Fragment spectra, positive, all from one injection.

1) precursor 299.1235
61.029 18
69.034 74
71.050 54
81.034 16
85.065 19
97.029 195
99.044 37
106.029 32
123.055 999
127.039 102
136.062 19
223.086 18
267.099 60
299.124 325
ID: C13H19N2O6+; most likely C13H19N2O6 as [M]+. No structure assigned. Likely class: Organooxygen compounds. Eluted at 0.3 min.
Structure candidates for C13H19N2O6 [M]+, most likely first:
  COC1OC(C[n+]2cccc(C(N)=O)c2)C(O)C(O)C1O (in silico) 0.16
  COC1OC(CO)C(O)C(O)C1[n+]1cccc(C(N)=O)c1 (in silico) 0.04
  something else 0.80
Peak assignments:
  299.124 = C13H19N2O6+ precursor
  267.099 = C12H15N2O5+ (loss of CH4O)
  127.039 = C6H7O3+
  123.055 = C6H7N2O+
  97.029 = C5H5O2+
  71.050 = C4H7O+
  69.034 = C4H5O+

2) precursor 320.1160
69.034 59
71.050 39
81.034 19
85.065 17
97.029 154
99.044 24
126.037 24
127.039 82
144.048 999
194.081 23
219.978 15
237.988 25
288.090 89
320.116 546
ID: Best formula C13H21NO6S as [M+H]+; not identified further. Eluted at 0.3 min.
Peak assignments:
  320.116 = C13H22NO6S+ precursor
  288.090 = C12H18NO5S+ (loss of CH4O)
  144.048 = C6H10NOS+
  127.039 = C6H7O3+
  97.029 = C5H5O2+
  69.034 = C4H5O+

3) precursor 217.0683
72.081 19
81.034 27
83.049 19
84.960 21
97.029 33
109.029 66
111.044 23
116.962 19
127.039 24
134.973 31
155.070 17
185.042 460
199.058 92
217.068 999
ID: C7H14NaO6+; most likely C7H14O6 as [M+Na]+. No structure assigned. Eluted at 0.3 min.
Peak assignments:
  217.068 = C7H14NaO6+ precursor
  199.058 = C7H12NaO5+ (loss of H2O)
  185.042 = C6H10NaO5+ (loss of CH4O)
  127.039 = C6H7O3+ (loss of CH7NaO3)
  111.044 = C6H7O2+
  109.029 = C6H5O2+
  97.029 = C5H5O2+
  83.049 = C5H7O+
  81.034 = C5H5O+

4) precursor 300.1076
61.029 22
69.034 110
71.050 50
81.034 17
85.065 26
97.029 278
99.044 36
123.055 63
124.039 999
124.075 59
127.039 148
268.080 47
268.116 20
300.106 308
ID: Ion formula C13H18NO7+; adduct and structure open. Eluted at 0.3 min.
Structure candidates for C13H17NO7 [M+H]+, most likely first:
  COC1OC(COC(=O)c2ccccn2)C(O)C(O)C1O 0.07
  COC1OC(COC(=O)c2cccnc2)C(O)C(O)C1O (in silico) 0.04
  something else 0.89
Peak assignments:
  300.106 = C13H18NO7+ precursor
  127.039 = C6H7O3+
  124.075 = C7H10NO+
  124.039 = C6H6NO2+
  97.029 = C5H5O2+
  71.050 = C4H7O+
  69.034 = C4H5O+

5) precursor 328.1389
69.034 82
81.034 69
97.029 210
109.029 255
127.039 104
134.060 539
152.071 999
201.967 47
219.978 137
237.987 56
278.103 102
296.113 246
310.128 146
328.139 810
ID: Ion formula C15H22NO7+; adduct and structure open. Eluted at 0.3 min.
Peak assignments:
  328.139 = C15H22NO7+ precursor
  296.113 = C14H18NO6+ (loss of CH4O)
  278.103 = C14H16NO5+ (loss of CH6O2)
  152.071 = C8H10NO2+
  134.060 = C8H8NO+
  127.039 = C6H7O3+
  109.029 = C6H5O2+
  97.029 = C5H5O2+
  81.034 = C5H5O+
  69.034 = C4H5O+

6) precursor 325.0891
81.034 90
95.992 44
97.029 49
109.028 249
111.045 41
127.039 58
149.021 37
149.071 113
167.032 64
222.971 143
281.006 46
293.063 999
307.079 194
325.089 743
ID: C13H18NaO8+; most likely C13H18O8 as [M+Na]+. No structure assigned. Eluted at 0.3 min.
Peak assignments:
  325.089 = C13H18NaO8+ precursor
  307.079 = C13H16NaO7+ (loss of H2O)
  293.063 = C12H14NaO7+ (loss of CH4O)
  167.032 = C6H8NaO4+
  127.039 = C6H7O3+
  111.045 = C6H7O2+
  109.028 = C6H5O2+
  97.029 = C5H5O2+
  81.034 = C5H5O+

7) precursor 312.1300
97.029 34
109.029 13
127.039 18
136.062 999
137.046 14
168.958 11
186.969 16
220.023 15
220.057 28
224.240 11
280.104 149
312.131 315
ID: C12H18N5O5+; most likely C12H17N5O5 as [M+H]+. No structure assigned. Eluted at 0.4 min.
Peak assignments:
  312.131 = C12H18N5O5+ precursor
  280.104 = C11H14N5O4+ (loss of CH4O)
  136.062 = C5H6N5+

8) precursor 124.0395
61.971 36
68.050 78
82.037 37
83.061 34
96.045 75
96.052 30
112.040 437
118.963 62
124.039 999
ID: Ion formula C6H6NO2+; adduct and structure open. Eluted at 0.7 min.
Structure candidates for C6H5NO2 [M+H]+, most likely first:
  5-hydroxypyridine-2-carbaldehyde, O=Cc1ccc(O)cn1 0.10
  3-hydroxypyridine-2-carbaldehyde, O=Cc1ncccc1O 0.04
  4-oxo-1H-pyridine-2-carbaldehyde, O=Cc1cc(=O)cc[nH]1 0.04
  [1,3]dioxolo[4,5-b]pyridine, c1cnc2c(c1)OCO2 0.04
  something else 0.78
Peak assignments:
  124.039 = C6H6NO2+ precursor
  96.045 = C5H6NO+ (loss of CO)
  68.050 = C4H6N+ (loss of C2O2)

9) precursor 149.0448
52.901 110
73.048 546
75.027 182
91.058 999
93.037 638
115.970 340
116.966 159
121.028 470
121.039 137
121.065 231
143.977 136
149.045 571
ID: No annotation. Eluted at 0.9 min.

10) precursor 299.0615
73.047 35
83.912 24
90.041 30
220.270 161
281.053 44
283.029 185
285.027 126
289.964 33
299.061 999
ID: Unknown. Eluted at 1.0 min.

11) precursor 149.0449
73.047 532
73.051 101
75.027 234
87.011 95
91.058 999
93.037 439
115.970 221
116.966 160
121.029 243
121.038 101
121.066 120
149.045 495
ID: Not annotated. Eluted at 1.1 min.

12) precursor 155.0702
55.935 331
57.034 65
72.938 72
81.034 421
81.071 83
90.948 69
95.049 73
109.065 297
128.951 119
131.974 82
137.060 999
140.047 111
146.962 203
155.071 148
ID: C8H11O3+; most likely C8H10O3 as [M+H]+. No structure assigned. Eluted at 1.4 min.
Peak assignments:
  155.071 = C8H11O3+ precursor
  140.047 = C7H8O3+•
  137.060 = C8H9O2+ (loss of H2O)
  109.065 = C7H9O+ (loss of CH2O2)
  95.049 = C6H7O+ (loss of C2H4O2)
  81.071 = C6H9+ (loss of C2H2O3)
  81.034 = C5H5O+ (loss of C3H6O2)
  57.034 = C3H5O+ (loss of C5H6O2)

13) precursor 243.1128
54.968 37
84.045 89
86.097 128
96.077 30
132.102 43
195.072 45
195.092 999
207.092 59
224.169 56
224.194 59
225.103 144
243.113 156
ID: C14H15N2O2+; most likely C14H14N2O2 as [M+H]+. No structure assigned. Eluted at 1.6 min.
Structure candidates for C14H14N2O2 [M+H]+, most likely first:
  Fusarindole C, OCCC(O)c1nccc2c1[nH]c1ccccc12 0.48
  [3-(hydroxymethyl)-9-methylpyrido[3,4-b]indol-4-yl]methanol, Cn1c2ccccc2c2c(CO)c(CO)ncc21 0.03
  something else 0.49
Peak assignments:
  243.113 = C14H15N2O2+ precursor
  225.103 = C14H13N2O+ (loss of H2O)
  207.092 = C14H11N2+ (loss of 2 H2O)
  195.092 = C13H11N2+ (loss of CH4O2)
  84.045 = C4H6NO+

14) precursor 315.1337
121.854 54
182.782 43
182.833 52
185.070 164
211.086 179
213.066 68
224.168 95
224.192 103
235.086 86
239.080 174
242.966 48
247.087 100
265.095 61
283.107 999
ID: Unassigned. Eluted at 1.7 min.

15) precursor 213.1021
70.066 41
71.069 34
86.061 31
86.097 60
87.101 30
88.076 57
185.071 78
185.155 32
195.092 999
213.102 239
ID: C13H13N2O+; most likely C13H12N2O as [M+H]+. No structure assigned. Eluted at 1.7 min.
Structure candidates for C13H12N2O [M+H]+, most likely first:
  Cordysinin C, CC(O)c1nccc2c1[nH]c1ccccc12 0.17
  2-(9H-beta-Carbolin-1-yl)ethanol, OCCc1nccc2c1[nH]c1ccccc12 0.05
  1-(9H-pyrido[3,4-b]indol-3-yl)ethanol, CC(O)c1cc2c(cn1)[nH]c1ccccc12 0.03
  something else 0.75
Peak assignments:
  213.102 = C13H13N2O+ precursor
  195.092 = C13H11N2+ (loss of H2O)
  185.071 = C11H9N2O+ (loss of C2H4)
  70.066 = C4H8N+

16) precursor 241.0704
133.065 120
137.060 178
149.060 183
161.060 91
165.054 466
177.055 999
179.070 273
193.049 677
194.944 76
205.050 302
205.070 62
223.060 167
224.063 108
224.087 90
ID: C11H13O6+; most likely C11H12O6 as [M+H]+. No structure assigned. Eluted at 1.9 min.
Peak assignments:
  223.060 = C11H11O5+ (loss of H2O)
  205.050 = C11H9O4+ (loss of 2 H2O)
  193.049 = C10H9O4+ (loss of CH4O2)
  179.070 = C10H11O3+ (loss of CH2O3)
  177.055 = C10H9O3+ (loss of CH2O2 + H2O)
  165.054 = C9H9O3+ (loss of C2H4O3)
  161.060 = C10H9O2+ (loss of CH4O4)
  149.060 = C9H9O2+ (loss of C2H4O4)
  137.060 = C8H9O2+
  133.065 = C9H9O+

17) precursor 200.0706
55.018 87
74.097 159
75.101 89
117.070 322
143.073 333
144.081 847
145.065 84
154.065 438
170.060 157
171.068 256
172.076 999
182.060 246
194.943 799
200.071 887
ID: Ion formula C12H10NO2+; adduct and structure open. Eluted at 2.0 min.
Peak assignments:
  200.071 = C12H10NO2+ precursor
  182.060 = C12H8NO+ (loss of H2O)
  172.076 = C11H10NO+ (loss of CO)
  171.068 = C11H9NO+•
  170.060 = C11H8NO+ (loss of CH2O)
  154.065 = C11H8N+ (loss of CH2O2)
  145.065 = C10H9O+ (loss of C2HNO)
  144.081 = C10H10N+ (loss of C2O2)
  143.073 = C10H9N+•
  117.070 = C9H9+ (loss of C3HNO2)
  55.018 = C3H3O+

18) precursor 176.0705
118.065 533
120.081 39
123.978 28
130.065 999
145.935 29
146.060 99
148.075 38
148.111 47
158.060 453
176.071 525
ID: Ion formula C10H10NO2+; adduct and structure open. Possibly formed in the source. Eluted at 2.0 min.
Peak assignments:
  176.071 = C10H10NO2+ precursor
  158.060 = C10H8NO+ (loss of H2O)
  146.060 = C9H8NO+ (loss of CH2O)
  130.065 = C9H8N+ (loss of CH2O2)
  118.065 = C8H8N+ (loss of C2H2O2)

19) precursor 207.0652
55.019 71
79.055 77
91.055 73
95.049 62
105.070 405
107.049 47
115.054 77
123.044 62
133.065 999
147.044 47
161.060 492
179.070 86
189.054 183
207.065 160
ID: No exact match. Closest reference: Sinapyl alcohol, COc1cc(C=CCO)cc(OC)c1O ([M+H-H2O]+ 193.0859), shifted by +13.9793 (+O -H2). That gives C11H11O4+. Suggests CH2 oxidized to a carbonyl. The scaffold is a hypothesis. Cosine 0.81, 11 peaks. Eluted at 2.0 min.
Peak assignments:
  207.065 = C11H11O4+ precursor
  179.070 = C10H11O3+ (loss of CO)
  161.060 = C10H9O2+ (loss of CH2O2)
  147.044 = C9H7O2+ (loss of C2H4O2)
  133.065 = C9H9O+ (loss of C2H2O3)
  123.044 = C7H7O2+ (loss of C4H4O2)
  115.054 = C9H7+ (loss of C2H4O4)
  107.049 = C7H7O+
  105.070 = C8H9+
  95.049 = C6H7O+
  91.055 = C7H7+
  79.055 = C6H7+
  55.019 = C3H3O+

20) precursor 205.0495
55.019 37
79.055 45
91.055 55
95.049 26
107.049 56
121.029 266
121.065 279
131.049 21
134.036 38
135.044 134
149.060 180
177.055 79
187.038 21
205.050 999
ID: Ion formula C11H9O4+; adduct and structure open. Eluted at 2.1 min.
Peak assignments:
  205.050 = C11H9O4+ precursor
  177.055 = C10H9O3+ (loss of CO)
  149.060 = C9H9O2+ (loss of C2O2)
  135.044 = C8H7O2+ (loss of C3H2O2)
  134.036 = C8H6O2+•
  131.049 = C9H7O+ (loss of C2H2O3)
  121.065 = C8H9O+ (loss of C3O3)
  121.029 = C7H5O2+ (loss of C4H4O2)
  107.049 = C7H7O+ (loss of C4H2O3)
  91.055 = C7H7+
  55.019 = C3H3O+

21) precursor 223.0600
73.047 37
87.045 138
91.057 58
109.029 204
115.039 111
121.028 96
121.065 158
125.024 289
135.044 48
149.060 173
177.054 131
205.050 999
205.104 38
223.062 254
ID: C11H11O5+; most likely C11H10O5 as [M+H]+. No structure assigned. Eluted at 2.1 min.
Structure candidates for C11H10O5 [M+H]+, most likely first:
  O=C(c1ccc(CO)o1)c1ccc(CO)o1 (in silico) 0.04
  O=C1C=C(CO)C(=Cc2ccc(CO)o2)O1 0.03
  CC1=C(O)C(=O)C(=Cc2ccc(CO)o2)O1 0.03
  something else 0.90
Peak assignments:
  223.062 = C11H11O5+ precursor
  205.050 = C11H9O4+ (loss of H2O)
  177.054 = C10H9O3+ (loss of CH2O2)
  149.060 = C9H9O2+ (loss of C2H2O3)
  135.044 = C8H7O2+ (loss of C3H4O3)
  125.024 = C6H5O3+ (loss of C5H6O2)
  121.065 = C8H9O+
  121.028 = C7H5O2+
  115.039 = C5H7O3+
  109.029 = C6H5O2+
  87.045 = C4H7O2+

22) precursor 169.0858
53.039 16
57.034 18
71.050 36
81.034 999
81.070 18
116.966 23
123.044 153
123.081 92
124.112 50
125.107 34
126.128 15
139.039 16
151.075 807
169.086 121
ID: C9H13O3+; most likely C9H12O3 as [M+H]+. No structure assigned. Eluted at 2.3 min.
Structure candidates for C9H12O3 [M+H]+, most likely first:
  Furfuryl butyrate, CCCC(=O)OCc1ccco1 0.34
  something else 0.66
Peak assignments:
  169.086 = C9H13O3+ precursor
  151.075 = C9H11O2+ (loss of H2O)
  123.081 = C8H11O+ (loss of CH2O2)
  123.044 = C7H7O2+ (loss of C2H6O)
  81.034 = C5H5O+ (loss of C4H8O2)

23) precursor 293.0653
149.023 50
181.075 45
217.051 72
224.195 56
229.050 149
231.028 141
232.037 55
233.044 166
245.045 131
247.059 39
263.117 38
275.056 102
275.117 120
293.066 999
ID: C14H13O7+; most likely C14H12O7 as [M+H]+. No structure assigned. Eluted at 2.4 min.
Peak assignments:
  293.066 = C14H13O7+ precursor
  275.056 = C14H11O6+ (loss of H2O)
  245.045 = C13H9O5+ (loss of CH4O2)
  233.044 = C12H9O5+ (loss of C2H4O2)
  232.037 = C12H8O5+•
  229.050 = C13H9O4+ (loss of CH2O2 + H2O)
  217.051 = C12H9O4+ (loss of C2H4O3)
  149.023 = C8H5O3+

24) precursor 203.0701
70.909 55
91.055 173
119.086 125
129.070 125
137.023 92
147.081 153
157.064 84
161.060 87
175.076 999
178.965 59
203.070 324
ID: Ion formula C12H11O3+; adduct and structure open. Eluted at 2.5 min.
Peak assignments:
  203.070 = C12H11O3+ precursor
  175.076 = C11H11O2+ (loss of CO)
  161.060 = C10H9O2+ (loss of C2H2O)
  147.081 = C10H11O+ (loss of C2O2)
  137.023 = C7H5O3+ (loss of C5H6)
  129.070 = C10H9+ (loss of C2H2O3)
  119.086 = C9H11+ (loss of C3O3)
  91.055 = C7H7+

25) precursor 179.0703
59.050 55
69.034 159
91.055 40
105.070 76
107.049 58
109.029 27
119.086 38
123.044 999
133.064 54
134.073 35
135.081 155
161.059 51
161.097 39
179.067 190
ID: Ion formula C10H11O3+; adduct and structure open. Eluted at 2.6 min.
Peak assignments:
  161.059 = C10H9O2+ (loss of H2O)
  135.081 = C9H11O+ (loss of CO2)
  133.064 = C9H9O+ (loss of CH2O2)
  123.044 = C7H7O2+ (loss of C3H4O)
  107.049 = C7H7O+ (loss of C3H4O2)
  105.070 = C8H9+ (loss of C2H2O3)
  91.055 = C7H7+ (loss of C3H4O3)
  69.034 = C4H5O+
  59.050 = C3H7O+

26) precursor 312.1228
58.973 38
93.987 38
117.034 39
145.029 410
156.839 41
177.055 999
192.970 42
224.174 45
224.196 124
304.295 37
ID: Ion formula C18H18NO4+; adduct and structure open. Eluted at 2.7 min.
Peak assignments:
  177.055 = C10H9O3+
  145.029 = C9H5O2+

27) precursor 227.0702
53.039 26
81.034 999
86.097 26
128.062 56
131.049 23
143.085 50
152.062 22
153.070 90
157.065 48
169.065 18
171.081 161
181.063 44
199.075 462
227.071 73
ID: Ion formula C14H11O3+; adduct and structure open. Eluted at 2.7 min.
Peak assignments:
  227.071 = C14H11O3+ precursor
  199.075 = C13H11O2+ (loss of CO)
  171.081 = C12H11O+ (loss of C2O2)
  157.065 = C11H9O+ (loss of C3H2O2)
  153.070 = C12H9+ (loss of C2H2O3)
  143.085 = C11H11+ (loss of C3O3)
  81.034 = C5H5O+

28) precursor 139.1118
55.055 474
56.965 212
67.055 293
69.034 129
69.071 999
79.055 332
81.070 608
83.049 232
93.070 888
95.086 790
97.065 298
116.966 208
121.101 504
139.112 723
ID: Ion formula C9H15O+; adduct and structure open. Eluted at 2.8 min.
Peak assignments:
  139.112 = C9H15O+ precursor
  121.101 = C9H13+ (loss of H2O)
  97.065 = C6H9O+ (loss of C3H6)
  95.086 = C7H11+ (loss of C2H4O)
  93.070 = C7H9+ (loss of C2H6O)
  83.049 = C5H7O+ (loss of C4H8)
  81.070 = C6H9+ (loss of C3H6O)
  79.055 = C6H7+ (loss of C3H8O)
  69.071 = C5H9+ (loss of C4H6O)
  69.034 = C4H5O+ (loss of C5H10)
  67.055 = C5H7+ (loss of C4H8O)
  55.055 = C4H7+ (loss of C5H8O)

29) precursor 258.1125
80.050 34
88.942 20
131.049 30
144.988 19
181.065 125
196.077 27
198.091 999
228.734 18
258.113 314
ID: Ion formula C15H16NO3+; adduct and structure open. Eluted at 2.8 min.
Peak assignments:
  258.113 = C15H16NO3+ precursor
  198.091 = C13H12NO+ (loss of C2H4O2)
  181.065 = C13H9O+ (loss of C2H7NO2)

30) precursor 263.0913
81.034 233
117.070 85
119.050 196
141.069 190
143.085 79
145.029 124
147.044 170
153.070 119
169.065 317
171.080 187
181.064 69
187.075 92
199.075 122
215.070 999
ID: C14H15O5+; most likely C14H14O5 as [M+H]+. No structure assigned. Eluted at 2.8 min.
Peak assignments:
  215.070 = C13H11O3+ (loss of CH4O2)
  199.075 = C13H11O2+ (loss of CH2O2 + H2O)
  187.075 = C12H11O2+ (loss of C2H4O3)
  181.064 = C13H9O+ (loss of CH6O4)
  169.065 = C12H9O+ (loss of C2H6O4)
  153.070 = C12H9+
  147.044 = C9H7O2+
  145.029 = C9H5O2+
  143.085 = C11H11+
  141.069 = C11H9+
  119.050 = C8H7O+
  117.070 = C9H9+
  81.034 = C5H5O+

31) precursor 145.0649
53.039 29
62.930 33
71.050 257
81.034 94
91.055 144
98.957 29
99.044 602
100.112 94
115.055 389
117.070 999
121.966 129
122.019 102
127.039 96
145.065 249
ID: Ion formula C10H9O+; adduct and structure open. Eluted at 2.9 min.
Peak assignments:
  145.065 = C10H9O+ precursor
  117.070 = C9H9+ (loss of CO)
  115.055 = C9H7+ (loss of CH2O)
  91.055 = C7H7+ (loss of C3H2O)
  81.034 = C5H5O+ (loss of C5H4)

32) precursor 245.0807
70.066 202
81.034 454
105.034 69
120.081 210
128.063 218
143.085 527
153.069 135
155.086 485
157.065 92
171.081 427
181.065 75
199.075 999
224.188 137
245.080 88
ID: Level 4: C14H12O4 | [M+H]+. Eluted at 3.0 min.
Peak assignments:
  245.080 = C14H13O4+ precursor
  199.075 = C13H11O2+ (loss of CH2O2)
  181.065 = C13H9O+ (loss of CH2O2 + H2O)
  171.081 = C12H11O+ (loss of C2H2O3)
  157.065 = C11H9O+ (loss of C3H4O3)
  155.086 = C12H11+ (loss of C2H2O4)
  143.085 = C11H11+
  128.063 = C10H8+•
  105.034 = C7H5O+
  81.034 = C5H5O+

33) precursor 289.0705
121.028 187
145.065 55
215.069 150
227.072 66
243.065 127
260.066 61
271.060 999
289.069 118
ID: C15H13O6+; most likely C15H12O6 as [M+H]+. No structure assigned. Eluted at 3.1 min.
Peak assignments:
  289.069 = C15H13O6+ precursor
  271.060 = C15H11O5+ (loss of H2O)
  243.065 = C14H11O4+ (loss of CH2O2)
  227.072 = C14H11O3+ (loss of CH2O3)
  145.065 = C10H9O+
  121.028 = C7H5O2+

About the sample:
Organisms in the study include: Botrytis cinerea, Bacillus subtilis
Mass spectrometer: Q Exactive HF
Method: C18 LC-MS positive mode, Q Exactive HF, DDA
Study: Botrytis-Bacillus - Interaction
Keywords: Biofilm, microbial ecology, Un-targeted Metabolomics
